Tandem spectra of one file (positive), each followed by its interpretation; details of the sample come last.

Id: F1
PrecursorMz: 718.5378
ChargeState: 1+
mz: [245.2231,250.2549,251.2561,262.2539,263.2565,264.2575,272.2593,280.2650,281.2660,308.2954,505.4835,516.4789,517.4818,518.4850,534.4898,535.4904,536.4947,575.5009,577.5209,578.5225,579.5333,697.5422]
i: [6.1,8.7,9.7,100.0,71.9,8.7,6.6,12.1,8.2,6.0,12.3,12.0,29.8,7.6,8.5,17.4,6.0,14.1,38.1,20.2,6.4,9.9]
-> Fragments are those of a phosphatidylethanolamine. Mass fits PE 34:1, C39H76NO8P, as [M+H]+. Only the total of carbons and double bonds is known. Eluted at 595 s.
Assigned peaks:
250.2549 C17H32N+
262.2539 C18H32N+
272.2593 C16H34NO2+
280.2650 C18H34NO+
308.2954 C20H38NO+
516.4789 C34H62NO2+
517.4818 C38H61+
534.4898 C34H64NO3+
577.5209 C37H69O4+

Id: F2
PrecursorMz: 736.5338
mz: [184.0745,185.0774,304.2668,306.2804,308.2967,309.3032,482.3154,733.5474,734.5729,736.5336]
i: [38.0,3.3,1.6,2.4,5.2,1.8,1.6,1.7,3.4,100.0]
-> Unknown. Eluted at 597 s.

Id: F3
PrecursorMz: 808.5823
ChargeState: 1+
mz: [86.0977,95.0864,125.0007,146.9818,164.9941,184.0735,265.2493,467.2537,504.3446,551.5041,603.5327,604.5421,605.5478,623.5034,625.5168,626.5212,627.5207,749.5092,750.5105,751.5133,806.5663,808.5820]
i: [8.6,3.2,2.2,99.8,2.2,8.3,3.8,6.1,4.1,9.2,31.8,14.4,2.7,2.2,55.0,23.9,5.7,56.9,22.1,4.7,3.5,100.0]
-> Composition C44H84NNaO8P+; not identified further. Estimated probability 0.95. Eluted at 599 s.
Assigned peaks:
86.0977 C5H12N+
146.9818 C2H5NaO4P+
467.2537 C23H41NaO6P+
504.3446 C24H52NNaO6P+
749.5092 C41H75NaO8P+
808.5820 C44H84NNaO8P+ precursor

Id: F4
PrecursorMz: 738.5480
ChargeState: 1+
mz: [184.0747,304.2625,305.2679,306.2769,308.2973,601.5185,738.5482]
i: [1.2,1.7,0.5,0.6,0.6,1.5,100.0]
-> ether phosphatidylcholine; PC O-34:5; C42H76NO7P; [M+H]+. Sum composition; the individual chains are not resolved. Eluted at 605 s.
Assigned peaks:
184.0747 C5H15NO4P+
308.2973 C20H38NO+
738.5482 C42H77NO7P+ precursor

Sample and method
Source given for the study: food metagenome
Instrument: maXis
Extract: ethanol-water
Method: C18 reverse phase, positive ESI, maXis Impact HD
Material: food
Data set: GFOP - Food - Plate1-26;28
MassIVE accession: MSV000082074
